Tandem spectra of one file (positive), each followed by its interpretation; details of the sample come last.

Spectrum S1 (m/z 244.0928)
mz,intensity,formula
244.0917,11,C9H14N3O5+ precursor
226.0824,22,C9H12N3O4+
216.0982,15,C8H14N3O4+
209.0557,18,C9H9N2O4+
199.0714,45,C8H11N2O4+
185.0556,8,C7H9N2O4+
181.0608,46,C8H9N2O3+
171.0764,11,C7H11N2O3+
166.0500,18,C8H8NO3+
157.0609,32,C6H9N2O3+
139.0502,14,C6H7N2O2+
136.0392,6,C7H6NO2+
129.0658,7,C5H9N2O2+
102.0550,100,C4H8NO2+
98.0236,7,C4H4NO2+
87.0554,30,C3H7N2O+
84.0446,99,C4H6NO+
70.0291,8,C3H4NO+
-> Ion formula C9H14N3O5+; adduct and structure open. Class: Carboxylic acids and derivatives. RT = 3.3 min

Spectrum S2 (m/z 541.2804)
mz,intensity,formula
470.2459,14,
410.2407,32,C19H32N5O5+
342.1850,28,C16H28N3O3S+
339.2030,45,C16H27N4O4+
324.1747,25,C16H26N3O2S+
229.1009,18,
228.1712,11,C11H22N3O2+
211.1446,32,C11H19N2O2+
201.1054,25,C9H17N2OS+
200.1028,21,C8H14N3O3+
183.1491,65,C10H19N2O+
181.0973,14,C9H13N2O2+
130.0688,15,C6H12NS+
104.0528,59,C4H10NS+
101.0711,30,C4H9N2O+
86.0966,83,C5H12N+
70.0655,100,C4H8N+
56.0500,10,C3H6N+
-> Likely formula C24H40N6O6S ([M+H]+, ion C24H41N6O6S+). RT = 3.3 min

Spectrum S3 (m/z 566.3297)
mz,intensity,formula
538.3352,14,C25H44N7O6+
453.2459,35,C20H33N6O6+
425.2511,12,C19H33N6O5+
340.1618,44,C14H22N5O5+
321.1924,7,C16H25N4O3+
312.1670,8,C13H22N5O4+
243.1089,14,C9H15N4O4+
226.1187,57,C10H16N3O3+
226.0854,8,
211.1442,11,C11H19N2O2+
198.1237,9,C9H16N3O2+
183.1493,18,C10H19N2O+
154.1591,13,C10H20N+
115.0867,17,C5H11N2O+
101.0710,42,C4H9N2O+
86.0966,24,C5H12N+
84.0445,16,C4H6NO+
70.0655,100,C4H8N+
-> Likely formula C26H43N7O7 ([M+H]+, ion C26H44N7O7+). Class: Carboxylic acids and derivatives. RT = 3.3 min

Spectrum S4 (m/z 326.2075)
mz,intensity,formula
326.2078,52,C16H28N3O4+ precursor
229.1550,88,C11H21N2O3+
195.1130,5,C10H15N2O2+
126.0550,9,C6H8NO2+
98.0601,7,C5H8NO+
70.0655,100,C4H8N+
-> Ion formula C16H28N3O4+; adduct and structure open. RT = 3.4 min

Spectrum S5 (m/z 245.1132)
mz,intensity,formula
245.1134,23,C10H17N2O5+ precursor
217.0822,9,C8H13N2O5+
182.0448,8,C8H8NO4+
130.0500,5,C5H8NO3+
102.0550,29,C4H8NO2+
84.0446,20,C4H6NO+
74.0239,4,C2H4NO2+
70.0655,100,C4H8N+
-> Likely formula C10H16N2O5 ([M+H]+, ion C10H17N2O5+). RT = 3.4 min.
Chance of each structure for C10H16N2O5 [M+H]+: Prolylglutamic acid, O=C(O)CCC(NC(=O)C1CCCN1)C(=O)O: 0.15 | something else: 0.85

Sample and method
Organism listed for the study: Bacteria
Acquired on: Q Exactive
Treatment: iron added
Strain: JB232
Study: Cheese culture extracts 20190516
